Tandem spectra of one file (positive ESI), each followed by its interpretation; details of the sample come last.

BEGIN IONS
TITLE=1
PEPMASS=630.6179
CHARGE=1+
81.0698 30
95.0854 29
250.2514 39
252.2681 116 C17H34N+
262.2525 474 C18H32N+
264.2680 999 C18H34N+
280.2628 67 C18H34NO+
282.2789 147 C18H36NO+
612.6072 26
END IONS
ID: [M+H-H2O]+ of Cer 42:2;O2, C42H81NO3 (rule-based lipid annotation). RT 22.7 min. Collision energy 27.5.

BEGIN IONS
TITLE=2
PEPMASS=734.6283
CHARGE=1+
69.0700 116 C5H9+
71.0493 116 C4H7O+
81.0698 234 C6H9+
83.0854 158 C6H11+
95.0854 217 C7H11+
97.1009 113 C7H13+
99.0802 221 C6H11O+
109.1011 128 C8H13+
135.1166 118 C10H15+
184.0730 999
407.3158 114 C25H43O4+
435.3461 348 C27H47O4+
437.3612 389 C27H49O4+
601.5182 146 C39H69O4+
END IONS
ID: Level 3: TG 42:3 | C45H80O6 | [M+NH4]+. Only the total of carbons and double bonds is known. RT 22.7 min. Collision energy 27.5.

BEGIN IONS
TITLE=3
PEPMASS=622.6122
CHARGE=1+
81.0699 30
95.0854 23
252.2682 113 C17H34N+
264.2681 999 C18H34N+
282.2786 155 C18H36NO+
END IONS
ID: Head-group and chain ions give ceramide: Cer 18:1;O2/22:0, C40H79NO3, [M+H]+. RT 22.7 min. Collision energy 27.5.

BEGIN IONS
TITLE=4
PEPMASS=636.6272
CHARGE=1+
57.0702 27
81.0698 40 C6H9+
83.0855 30
95.0854 45 C7H11+
97.1011 29
109.1011 27
250.2524 48 C17H32N+
252.2681 102 C17H34N+
264.2680 999 C18H34N+
265.2728 38
282.2785 143 C18H36NO+
337.2732 102 C21H37O3+
339.2881 97 C21H39O3+
601.5168 44
END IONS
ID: ceramide; Cer 18:1;O2/23:0; C41H81NO3; [M+H]+. RT 22.7 min. Collision energy 27.5.

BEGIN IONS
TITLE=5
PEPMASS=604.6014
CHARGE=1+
57.0702 31
67.0543 29
69.0699 36
71.0856 27
81.0700 46 C6H9+
83.0854 36
95.0854 55 C7H11+
97.1010 28
109.1011 35
123.1170 22
252.2682 125 C17H34N+
264.2681 999 C18H34N+
282.2783 141 C18H36NO+
340.3575 20
END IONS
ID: Fragments are those of a ceramide. Mass fits Cer 18:1;O2/22:0, C40H79NO3, as [M+H-H2O]+. Double-bond positions are not determined. RT 22.7 min. Collision energy 27.5.

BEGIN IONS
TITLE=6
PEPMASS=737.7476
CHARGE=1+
88.1120 999 C5H14N+
102.1276 29
264.2676 36
END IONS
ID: Ion C47H97N2O3+; neutral C47H96N2O3, RDBE 1; structure open. RT 22.7 min. Collision energy 27.5.

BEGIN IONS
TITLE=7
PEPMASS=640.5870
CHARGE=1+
57.0702 138 C4H9+
69.0700 97 C5H9+
71.0856 165 C5H11+
81.0699 140 C6H9+
83.0855 126 C6H11+
85.1011 125 C6H13+
95.0854 220 C7H11+
97.1012 149 C7H13+
109.1011 146 C8H13+
121.1012 87 C9H13+
339.2888 965 C21H39O3+
341.3043 999 C21H41O3+
605.5491 469 C39H73O4+ (loss of H2O + NH3)
622.6390 124
END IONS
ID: [M+NH4]+ of DG 18:0_18:1, C39H74O5 (rule-based lipid annotation). Double-bond positions are not determined. RT 22.8 min. Collision energy 27.5.

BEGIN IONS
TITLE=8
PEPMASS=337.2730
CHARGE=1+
55.0546 135 C4H7+
57.0339 147 C3H5O+
67.0544 343 C5H7+
69.0699 295 C5H9+
81.0699 516 C6H9+
83.0854 265 C6H11+
93.0698 173 C7H9+
95.0854 550 C7H11+
97.1011 173 C7H13+
107.0853 131 C8H11+
109.1011 290 C8H13+
121.1010 148 C9H13+
123.1165 161 C9H15+
337.2730 999 C21H37O3+ precursor
END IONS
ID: Composition C21H37O3+; not identified further. Confidence 1.00. RT 22.8 min. Collision energy 27.5.

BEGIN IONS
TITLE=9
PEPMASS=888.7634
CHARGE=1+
67.0543 400 C5H7+
81.0698 665 C6H9+
83.0854 356 C6H11+
95.0855 703 C7H11+
97.1011 347 C7H13+
109.1011 505 C8H13+
121.1011 356 C9H13+
123.1167 387 C9H15+
279.2321 441 C18H31O2+
575.5027 999 C37H67O4+
589.4827 620 C37H65O5+
591.4983 471 C37H67O5+
601.5156 376
615.4972 403 C39H67O5+
END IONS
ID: The ion is best explained as C55H102NO7+. RT 22.8 min. Collision energy 27.5.

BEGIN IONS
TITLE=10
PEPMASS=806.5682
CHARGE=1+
86.0962 33
102.1275 113 C6H16N+
156.1129 64
184.0730 999
END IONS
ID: Level 3: PC 38:6 | C46H80NO8P | [M+H]+. RT 22.8 min. Collision energy 27.5.

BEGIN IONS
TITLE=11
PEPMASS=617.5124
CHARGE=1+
57.0339 448 C3H5O+
57.0702 932 C4H9+
69.0700 252 C5H9+
71.0855 999 C5H11+
81.0697 287 C6H9+
83.0855 284 C6H11+
85.1012 761 C6H13+
95.0854 523 C7H11+
109.1010 342 C8H13+
135.1163 254 C10H15+
262.2529 289
339.2884 239 C21H39O3+
599.5030 343
617.5109 838 C37H70NaO5+ precursor
END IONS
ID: Composition C37H70NaO5+; not identified further. Confidence 0.97. RT 22.8 min. Collision energy 27.5.

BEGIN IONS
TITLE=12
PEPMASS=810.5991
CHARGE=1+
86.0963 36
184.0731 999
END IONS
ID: Ion C46H85NO8P+, likely [M+H]+ of C46H84NO8P; structure open. Confidence 0.98. RT 22.8 min. Collision energy 27.5.

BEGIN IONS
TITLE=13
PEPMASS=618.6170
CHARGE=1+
57.0337 33
57.0702 87 C4H9+
67.0543 45 C5H7+
71.0855 94 C5H11+
81.0698 40 C6H9+
83.0853 36
85.1012 62 C6H13+
88.1120 154 C5H14N+
95.0855 56 C7H11+
109.1010 38
250.2527 40 C17H32N+
252.2677 138 C17H34N+
264.2680 999 C18H34N+
282.2788 164 C18H36NO+
END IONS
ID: Composition C41H80NO2+; not identified further. Confidence 1.00. RT 22.8 min. Collision energy 27.5.

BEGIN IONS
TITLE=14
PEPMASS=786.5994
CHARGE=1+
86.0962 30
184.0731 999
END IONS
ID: PC 36:2, C44H84NO8P, [M+H]+; phosphatidylcholine by its class-specific fragments. RT 22.8 min. Collision energy 27.5.

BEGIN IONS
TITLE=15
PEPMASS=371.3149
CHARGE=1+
55.0545 22 C4H7+
57.0702 177 C4H9+ (*CCCC)
71.0856 271 C5H11+
83.0491 27
101.0596 315 C5H9O2+
111.0439 374 C6H7O2+
129.0544 999 C6H9O3+
147.0650 949 C6H11O4+
END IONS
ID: Neutral formula C22H42O4 ([M+H]+); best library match Di(2-ethylhexyl) adipate, SMILES CCCCC(CC)COC(=O)CCCCC(=O)OCC(CC)CCCC. Regioisomers cannot be ruled out by MS2. RT 22.9 min. Collision energy 27.5.

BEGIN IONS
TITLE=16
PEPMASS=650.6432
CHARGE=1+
81.0699 21
95.0853 20
252.2681 116 C17H34N+
264.2680 999 C18H34N+
265.2727 20
282.2783 147 C18H36NO+
END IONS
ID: Lipid: Cer 18:1;O2/24:0 (C42H83NO3, [M+H]+). Double-bond positions are not determined. RT 22.9 min. Collision energy 27.5.

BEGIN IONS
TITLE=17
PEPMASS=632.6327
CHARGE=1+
102.1277 46 C6H16N+
252.2681 112 C17H34N+
264.2681 999 C18H34N+
282.2786 157 C18H36NO+
368.3881 20
END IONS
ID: [M+H-H2O]+ of Cer 18:1;O2/24:0, C42H83NO3 (rule-based lipid annotation). Double-bond positions are not determined. RT 22.9 min. Collision energy 27.5.

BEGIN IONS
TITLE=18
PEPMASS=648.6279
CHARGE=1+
67.0543 102 C5H7+
79.0542 71 C6H7+
81.0699 149 C6H9+
83.0855 54 C6H11+
91.0541 57 C7H7+
93.0698 74 C7H9+
95.0854 141 C7H11+
250.2524 58 C17H32N+
252.2678 112 C17H34N+
262.2524 516 C18H32N+
264.2680 999 C18H34N+
265.2717 67
280.2629 81 C18H34NO+
282.2788 174 C18H36NO+
END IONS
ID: Fragments are those of a ceramide. Mass fits Cer 42:2;O2, C42H81NO3, as [M+H]+. RT 22.9 min. Collision energy 27.5.

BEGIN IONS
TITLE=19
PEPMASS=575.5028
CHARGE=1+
57.0702 542 C4H9+
67.0544 504 C5H7+
69.0700 432 C5H9+
71.0856 465 C5H11+
81.0698 943 C6H9+
83.0855 534 C6H11+
85.1011 329 C6H13+
95.0854 999 C7H11+
97.1011 377 C7H13+
109.1010 600 C8H13+
121.1011 309 C9H13+
123.1166 382 C9H15+
135.1167 246 C10H15+
575.5020 817 C37H67O4+ precursor
END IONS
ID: Composition C37H67O4+; not identified further. Confidence 1.00. RT 22.9 min. Collision energy 27.5.

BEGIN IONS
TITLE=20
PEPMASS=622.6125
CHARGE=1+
67.0543 32
81.0698 43 C6H9+
95.0854 37
252.2679 114 C17H34N+
264.2680 999 C18H34N+
268.2993 31
282.2787 144 C18H36NO+
340.3557 22
END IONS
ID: Fragments are those of a ceramide. Mass fits Cer 18:1;O2/22:0, C40H79NO3, as [M+H]+. Double-bond positions are not determined. RT 22.9 min. Collision energy 27.5.

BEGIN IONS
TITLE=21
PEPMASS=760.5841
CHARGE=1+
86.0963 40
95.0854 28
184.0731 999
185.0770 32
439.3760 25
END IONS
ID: Ion C42H83NO8P+, likely [M+H]+ of C42H82NO8P; structure open. Confidence 0.92. RT 22.9 min. Collision energy 27.5.

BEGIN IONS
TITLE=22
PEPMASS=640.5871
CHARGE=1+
57.0702 163 C4H9+
69.0699 91 C5H9+
71.0856 176 C5H11+
81.0698 151 C6H9+
83.0854 170 C6H11+
85.1011 107 C6H13+
95.0854 208 C7H11+
97.1012 135 C7H13+
109.1010 135 C8H13+
121.1009 94 C9H13+
265.2526 84 C18H33O+
339.2888 982 C21H39O3+
341.3042 999 C21H41O3+
605.5475 512 C39H73O4+ (loss of H2O + NH3)
END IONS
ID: Fragments are those of a diacylglycerol. Mass fits DG 18:0_18:1, C39H74O5, as [M+NH4]+. RT 22.9 min. Collision energy 27.5.

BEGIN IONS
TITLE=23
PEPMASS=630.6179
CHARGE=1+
67.0544 121 C5H7+
69.0700 66 C5H9+
81.0699 198 C6H9+
82.0732 77
83.0855 57 C6H11+
95.0854 157 C7H11+
96.0889 65
109.1011 102 C8H13+
121.1011 59 C9H13+
252.2676 111 C17H34N+
262.2524 549 C18H32N+
264.2680 999 C18H34N+
280.2637 78 C18H34NO+
282.2782 144 C18H36NO+
END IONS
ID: ceramide; Cer 42:2;O2; C42H81NO3; [M+H-H2O]+. Sum composition; the individual chains are not resolved. RT 22.9 min. Collision energy 27.5.

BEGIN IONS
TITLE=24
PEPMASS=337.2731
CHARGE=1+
55.0546 118 C4H7+
57.0338 130 C3H5O+
67.0544 326 C5H7+
69.0699 298 C5H9+
81.0699 525 C6H9+
83.0854 230 C6H11+
93.0699 160 C7H9+
95.0854 460 C7H11+
97.1010 164 C7H13+
107.0853 141 C8H11+
109.1011 231 C8H13+
121.1011 134 C9H13+
123.1166 154 C9H15+
337.2730 999 C21H37O3+ precursor
END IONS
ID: Composition C21H37O3+; not identified further. May be an in-source fragment. Confidence 1.00. RT 23.0 min. Collision energy 27.5.

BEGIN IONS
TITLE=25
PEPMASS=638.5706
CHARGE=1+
71.0856 130 C5H11+
81.0698 182 C6H9+
83.0854 151 C6H11+
95.0854 242 C7H11+
97.1010 154 C7H13+
102.1275 287
109.1010 156 C8H13+
264.2682 286 C18H34N+
265.2733 282
337.2729 358 C21H37O3+
339.2887 999 C21H39O3+
341.3042 463 C21H41O3+
603.5326 438 C39H71O4+ (loss of H2O + NH3)
620.6286 125
END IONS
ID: Composition C39H76NO5+; not identified further. Confidence 1.00. RT 23.0 min. Collision energy 27.5.

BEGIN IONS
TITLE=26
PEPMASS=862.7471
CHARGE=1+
67.0543 454 C5H7+
69.0700 412 C5H9+
81.0698 790 C6H9+
83.0854 610 C6H11+
95.0853 999 C7H11+
97.1012 361 C7H13+
109.1011 619 C8H13+
121.1010 533 C9H13+
123.1167 422 C9H15+
135.1166 506 C10H15+
277.2152 715 C18H29O2+
339.2886 451 C21H39O3+
589.4824 634 C37H65O5+
601.5172 835 C39H69O4+
END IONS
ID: Composition C53H100NO7+; not identified further. Confidence 0.95. RT 23.0 min. Collision energy 27.5.

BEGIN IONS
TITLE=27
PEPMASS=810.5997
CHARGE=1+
57.0702 28
71.0856 31
81.0698 35
83.0855 33
86.0963 34
95.0854 43 C7H11+
97.1011 25
109.1012 27
184.0731 999
313.2736 34
339.2883 31
493.4248 38
577.5179 112 C37H69O4+
605.5490 34
END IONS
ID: Ion C46H85NO8P+, likely [M+H]+ of C46H84NO8P; structure open. Confidence 0.93. RT 23.0 min. Collision energy 27.5.

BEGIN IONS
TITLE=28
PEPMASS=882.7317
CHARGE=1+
69.0699 42 C5H9+
81.0698 164 C6H9+
88.1120 333
93.0698 32
95.0854 111 C7H11+
107.0854 52 C8H11+
109.1010 83 C8H13+
121.1010 66 C9H13+
123.1166 48 C9H15+
135.1165 49 C10H15+
137.1323 28
149.1323 56 C11H17+
163.1479 30
197.0805 999 C10H13O4+
END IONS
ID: Composition C59H96NO4+; not identified further. Confidence 0.95. RT 23.0 min. Collision energy 27.5.

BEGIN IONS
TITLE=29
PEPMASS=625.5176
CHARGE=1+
67.0544 844 C5H7+
69.0700 354 C5H9+
79.0542 386 C6H7+
81.0698 999 C6H9+
83.0855 260 C6H11+
93.0698 741 C7H9+
95.0854 965 C7H11+
107.0854 499 C8H11+
109.1011 452 C8H13+
119.0855 234 C9H11+
121.1010 519 C9H13+
123.1166 308 C9H15+
135.1168 303 C10H15+
625.5189 528 C41H69O4+ precursor
END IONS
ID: Composition C41H69O4+; not identified further. Confidence 0.94. RT 23.1 min. Collision energy 27.5.

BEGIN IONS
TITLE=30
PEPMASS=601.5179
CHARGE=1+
67.0544 663 C5H7+
69.0700 492 C5H9+
81.0699 875 C6H9+
83.0855 451 C6H11+
93.0699 237 C7H9+
95.0855 999 C7H11+
97.1011 319 C7H13+
107.0853 236 C8H11+
109.1011 592 C8H13+
121.1010 359 C9H13+
123.1166 311 C9H15+
135.1166 327 C10H15+
149.1322 178 C11H17+
601.5180 606 C39H69O4+ precursor
END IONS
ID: Composition C39H69O4+; not identified further. Confidence 0.99. RT 23.1 min. Collision energy 27.5.

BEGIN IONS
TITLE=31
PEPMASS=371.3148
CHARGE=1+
55.0545 28 C4H7+
57.0702 176 C4H9+ (*CCCC)
71.0856 267 C5H11+
83.0490 28
101.0596 321 C5H9O2+
111.0439 362 C6H7O2+
129.0544 999 C6H9O3+
147.0649 926 C6H11O4+
197.0804 49
END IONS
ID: Neutral formula C22H42O4 ([M+H]+); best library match Di(2-ethylhexyl) adipate, SMILES CCCCC(CC)COC(=O)CCCCC(=O)OCC(CC)CCCC. Isomers are not excluded. RT 23.1 min. Collision energy 27.5.

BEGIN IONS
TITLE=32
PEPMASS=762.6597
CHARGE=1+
57.0702 340 C4H9+
69.0699 435 C5H9+
81.0698 591 C6H9+
83.0854 413 C6H11+
95.0854 746 C7H11+
97.1010 340 C7H13+
109.1011 482 C8H13+
135.1167 345 C10H15+
153.1269 310 C10H17O+
184.0730 873
463.3770 541 C29H51O4+
465.3930 713 C29H53O4+
489.3932 685 C31H53O4+
575.5021 999 C37H67O4+
END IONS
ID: Level 3: TG 44:3 | C47H84O6 | [M+NH4]+. Sum composition; the individual chains are not resolved. RT 23.2 min. Collision energy 27.5.

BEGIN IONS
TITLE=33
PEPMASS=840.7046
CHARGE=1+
67.0543 558 C5H7+
69.0699 341 C5H9+
81.0698 999 C6H9+
83.0857 322 C6H11+
93.0698 344 C7H9+
95.0855 777 C7H11+
107.0852 319 C8H11+
109.1010 621 C8H13+
121.1010 459 C9H13+
123.1167 466 C9H15+
135.1166 405 C10H15+
337.2726 393 C21H37O3+
543.4392 401 C35H59O4+
599.5005 547 C39H67O4+
END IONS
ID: Ion formula probably C53H94NO6+. RT 23.2 min. Collision energy 27.5.

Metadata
Mass spectrometer: Thermo Q Exactive Orbitrap
Sample: run type: pooled QC; method: positive mode; treatment: High Fat Diet; chromatography: Reversed phase; Imtakt Cadenza CD-C18 (150 x 2.1mm, 3um); genotype: CHCHD10 S55L Het; sample source: Heart
Study: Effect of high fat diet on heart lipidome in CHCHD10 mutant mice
